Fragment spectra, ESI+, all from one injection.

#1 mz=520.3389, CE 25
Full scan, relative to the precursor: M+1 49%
86.0968:3 89.0600:2 104.1072:8[C5H14NO+] 133.0853:2 184.0730:100[C5H15NO4P+] 264.2683:2 301.2380:2 502.3271:2 520.3387:8[precursor]
ID: Fragments are those of a lysophosphatidylcholine. Mass fits LPC 18:2, C26H50NO7P, as [M+H]+. It comes off at 7.3 min.

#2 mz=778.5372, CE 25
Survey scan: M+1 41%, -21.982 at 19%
86.0968:4[C5H12N+] 124.9997:2 184.0730:100[C5H15NO4P+] 778.5367:4[precursor]
ID: Likely formula C44H76NO8P ([M+H]+, ion C44H77NO8P+). Likely class: Glycerophospholipids. It comes off at 7.3 min.

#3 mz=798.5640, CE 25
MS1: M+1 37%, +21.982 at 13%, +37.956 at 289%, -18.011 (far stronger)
86.0969:4 184.0730:100[C5H15NO4P+] 798.5624:10[precursor]
ID: [M+H]+ of PC 36:4;O, C44H80NO9P. It comes off at 7.3 min.

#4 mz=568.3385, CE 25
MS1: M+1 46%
86.0969:4 104.1070:6[C5H14NO+] 184.0730:100[C5H15NO4P+] 339.3445:2 550.3271:2 568.3405:5[precursor]
ID: LPC 22:6, C30H50NO7P, [M+H]+; lysophosphatidylcholine by its class-specific fragments. Double-bond position and branching are not determined. It comes off at 7.3 min.

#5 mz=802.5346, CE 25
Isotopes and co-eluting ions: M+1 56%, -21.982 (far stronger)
86.0968:21[C5H12N+] 146.9815:59[C2H5NaO4P+] 184.0730:32 465.2363:4 597.4873:17 619.4688:100 661.4794:3 743.4612:45[C41H69NaO8P+] 802.5337:44[precursor]
ID: Likely formula C44H78NO8P ([M+Na]+, ion C44H78NNaO8P+). Likely class: Glycerophospholipids. It comes off at 7.3 min.

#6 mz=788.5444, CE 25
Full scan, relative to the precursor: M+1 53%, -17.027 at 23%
81.0703:7[C6H9+] 93.0701:3 95.0859:6[C7H11+] 109.1013:4 121.1008:3 123.1168:3 184.0731:22[C5H15NO4P+] 263.2366:5[C18H31O+] 337.2724:7 599.5027:100[C39H67O4+] 647.5010:10[C36H72O7P+]
ID: The ion is C42H79NO10P+. Likely class: Glycerophospholipids. It comes off at 7.3 min.

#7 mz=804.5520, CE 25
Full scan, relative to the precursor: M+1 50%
86.0968:4[C5H12N+] 124.9997:2 184.0730:100[C5H15NO4P+] 804.5519:4[precursor]
ID: Likely formula C46H78NO8P ([M+H]+, ion C46H79NO8P+). Likely class: Glycerophospholipids. It comes off at 7.3 min.

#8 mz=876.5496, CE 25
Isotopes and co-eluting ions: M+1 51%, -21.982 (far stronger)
77.0508:2 81.0702:3 86.0958:13[C5H12N+] 95.0858:3 146.9815:23[C2H5NaO4P+] 184.0733:2 489.2366:3 575.5021:5 577.5172:22[C35H70NaO4+] 579.5292:5 599.5028:2 602.5237:2 603.5330:16[C37H72NaO4+] 671.5034:4 693.4846:100 817.4764:29[C47H71NaO8P+] 876.5503:20[precursor]
ID: [M+Na]+ of PC 42:10, C50H80NO8P. It comes off at 7.3 min.

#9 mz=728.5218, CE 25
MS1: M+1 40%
86.0968:4 124.9995:2 184.0730:100[C5H15NO4P+] 728.5194:6[precursor]
ID: [M+H]+ of PC 32:3, C40H74NO8P. It comes off at 7.4 min.

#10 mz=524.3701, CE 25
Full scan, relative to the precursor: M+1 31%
86.0970:5[C5H12N+] 104.1072:69[C5H14NO+] 184.0730:100[C5H15NO4P+] 258.1098:2 301.2110:3 341.3041:3 506.3588:15 524.3702:47[precursor]
ID: Level 3: LPC 18:0 | C26H54NO7P | [M+H]+. It comes off at 7.4 min.

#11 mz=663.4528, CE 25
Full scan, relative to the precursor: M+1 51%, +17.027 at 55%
383.1396:3 439.2023:21[C26H32O4P+] 495.2650:100[C30H40O4P+] 551.3274:65[C34H48O4P+] 607.3904:38[C38H56O4P+] 663.4509:11[precursor]
ID: Level 2: Tris(2,4-di-tert-butylphenyl)phosphate | C42H63O4P | [M+H]+ | c1(C(C)(C)C)cc(C(C)(C)C)ccc1OP(=O)(Oc1ccc(C(C)(C)C)cc1C(C)(C)C)Oc1ccc(C(C)(C)C)cc1C(C)(C)C. It comes off at 7.4 min.

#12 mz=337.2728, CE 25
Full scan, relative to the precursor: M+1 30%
79.0544:4[C6H7+] 81.0704:25[C6H9+] 83.0860:13[C6H11+] 91.0544:3[C7H7+] 93.0705:7[C7H9+] 95.0858:24[C7H11+] 97.0646:3[C6H9O+] 97.1016:7[C7H13+] 107.0857:7[C8H11+] 109.1014:14[C8H13+] 119.0854:4[C9H11+] 121.1010:5[C9H13+] 123.1166:8[C9H15+] 133.1009:5[C10H13+] 135.1164:6[C10H15+] 137.1320:4[C10H17+] 147.1165:5[C11H15+] 161.1324:4[C12H17+] 175.1477:3[C13H19+] 263.2364:6[C18H31O+] 301.2086:3 337.2729:100[precursor]
ID: The ion is C21H37O3+. It comes off at 7.4 min.

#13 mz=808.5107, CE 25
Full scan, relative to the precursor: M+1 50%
79.0548:4 81.0703:7[C6H9+] 83.0860:3 85.1017:3 91.0545:5[C7H7+] 93.0703:5[C7H9+] 95.0858:8[C7H11+] 105.0701:3 107.0858:3 109.1012:5[C8H13+] 117.0700:3 119.0855:4 131.0854:4[C10H11+] 145.1010:3 184.0730:25 185.0766:6 186.0774:5 239.2366:3 313.2730:7[C19H37O3+] 337.2736:3 385.2733:3 623.5025:100
ID: phosphatidylserine; PS 38:6; C44H74NO10P; [M+H]+. It comes off at 7.4 min.

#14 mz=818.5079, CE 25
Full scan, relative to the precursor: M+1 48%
81.0703:3 86.0969:28[C5H12N+] 95.0857:2 102.1280:2 125.0000:3 162.9554:53[C2H5KO4P+] 184.0730:100 301.2061:2 301.2476:2 337.2729:28[C21H37O3+] 339.2885:37[C21H39O3+] 567.4332:3 597.4835:4 601.5078:2 623.5038:11 635.4464:11 759.4348:60[C41H69KO8P+] 818.5039:48[precursor]
ID: [M+K]+ of PC 36:5, C44H78NO8P. Another ion of the same compound would help confirm this. It comes off at 7.4 min.

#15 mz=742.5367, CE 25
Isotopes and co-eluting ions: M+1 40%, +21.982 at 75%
86.0968:5[C5H12N+] 184.0730:100[C5H15NO4P+] 742.5433:5[precursor]
ID: The ion is C41H77NO8P+. Likely class: Glycerophospholipids. It comes off at 7.4 min.

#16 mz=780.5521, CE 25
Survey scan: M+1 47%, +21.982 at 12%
86.0969:4[C5H12N+] 184.0730:100[C5H15NO4P+] 780.5529:4[precursor]
ID: Likely formula C44H78NO8P ([M+H]+, ion C44H79NO8P+). It comes off at 7.4 min.

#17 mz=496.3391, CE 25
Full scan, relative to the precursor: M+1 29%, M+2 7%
86.0968:6[C5H12N+] 104.1072:73[C5H14NO+] 184.0730:100[C5H15NO4P+] 258.1099:2 313.2733:3 478.3279:14[C24H49NO6P+] 496.3389:43[precursor]
ID: LPC 16:0, C24H50NO7P, [M+H]+; lysophosphatidylcholine by its class-specific fragments. It comes off at 7.4 min.

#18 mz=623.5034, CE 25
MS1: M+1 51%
79.0547:12[C6H7+] 81.0704:20[C6H9+] 83.0860:10[C6H11+] 85.1016:11[C6H13+] 91.0546:19[C7H7+] 93.0702:14[C7H9+] 95.0858:23[C7H11+] 97.1014:6[C7H13+] 105.0701:12[C8H9+] 107.0856:7[C8H11+] 109.1012:13[C8H13+] 117.0700:9[C9H9+] 119.0854:11[C9H11+] 121.1011:5[C9H13+] 123.1167:5[C9H15+] 129.0697:5[C10H9+] 131.0854:13[C10H11+] 133.1011:7[C10H13+] 145.1009:8[C11H13+] 239.2367:7[C16H31O+] 313.2729:7 623.5026:100[precursor]
ID: Likely formula C41H68O5 ([M+H-H2O]+, ion C41H67O4+). Likely class: Glycerolipids. It comes off at 7.4 min.

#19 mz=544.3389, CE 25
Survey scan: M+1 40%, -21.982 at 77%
86.0969:3 104.1071:10[C5H14NO+] 184.0730:100[C5H15NO4P+] 301.2129:2 301.2491:2 485.2629:5 544.3351:6[precursor]
ID: Lipid: LPC 20:4 (C28H50NO7P, [M+H]+). Double-bond position and branching are not determined. It comes off at 7.4 min.

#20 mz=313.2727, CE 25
81.0703:12[C6H9+] 83.0859:6[C6H11+] 85.1014:9[C6H13+] 95.0857:15[C7H11+] 97.1013:5[C7H13+] 99.0806:2[C6H11O+] 109.1010:10[C8H13+] 123.1162:5[C9H15+] 137.1319:4[C10H17+] 217.1940:3 235.2057:3[C16H27O+] 239.2367:3[C16H31O+] 257.2463:6 271.2256:7 313.2726:100[precursor]
ID: The ion is C19H37O3+. Likely class: Glycerolipids. Possibly formed in the source. It comes off at 7.4 min.

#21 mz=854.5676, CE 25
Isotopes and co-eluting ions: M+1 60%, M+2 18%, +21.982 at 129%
86.0968:5[C5H12N+] 124.9996:2 184.0730:100[C5H15NO4P+] 854.5676:4[precursor]
ID: [M+H]+ of PC 42:10, C50H80NO8P. It comes off at 7.4 min.

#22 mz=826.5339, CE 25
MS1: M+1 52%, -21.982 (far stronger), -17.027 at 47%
86.0968:15[C5H12N+] 146.9815:26[C2H5NaO4P+] 184.0731:10 513.2370:3 621.4879:10 643.4686:100 767.4610:43[C43H69NaO8P+] 826.5344:28[precursor]
ID: Likely formula C46H78NO8P ([M+Na]+, ion C46H78NNaO8P+). Likely class: Glycerophospholipids. It comes off at 7.4 min.

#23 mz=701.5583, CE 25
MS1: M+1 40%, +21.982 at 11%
86.0968:4 184.0730:100[C5H15NO4P+]
ID: Likely formula C39H77N2O6P ([M+H]+, ion C39H78N2O6P+). It comes off at 7.4 min.

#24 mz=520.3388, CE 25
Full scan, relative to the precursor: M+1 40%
86.0970:3 89.0602:2 104.1072:8[C5H14NO+] 184.0730:100[C5H15NO4P+] 264.2683:2 502.3266:3 520.3386:7[precursor]
ID: Lipid: LPC 18:2 (C26H50NO7P, [M+H]+). Double-bond position and branching are not determined. It comes off at 7.4 min.

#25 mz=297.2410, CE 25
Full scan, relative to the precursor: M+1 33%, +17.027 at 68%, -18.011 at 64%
79.0546:8[C6H7+] 81.0703:18[C6H9+] 83.0862:9[C6H11+] 93.0700:10[C7H9+] 95.0860:23[C7H11+] 97.1015:11[C7H13+] 100.0759:12 107.0856:11[C8H11+] 109.1013:18[C8H13+] 110.9395:8 121.1010:15[C9H13+] 133.1012:8[C10H13+] 135.1162:10[C10H15+] 147.1168:11[C11H15+] 149.0962:7[C10H13O+] 155.1434:8[C10H19O+] 169.1593:11[C11H21O+] 243.2109:18[C18H27+] 261.2203:23 278.1982:8 279.2314:100[C18H31O2+] 297.2425:13[precursor]
ID: The ion is C18H33O3+. It comes off at 7.4 min.

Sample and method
Species: Mus musculus
Instrument: Thermo Q Exactive Plus Orbitrap
Genotype: wild type
Method: positive mode, reversed phase C18
Treatment: 24 h fasting, no NAC
Material: liver
Sample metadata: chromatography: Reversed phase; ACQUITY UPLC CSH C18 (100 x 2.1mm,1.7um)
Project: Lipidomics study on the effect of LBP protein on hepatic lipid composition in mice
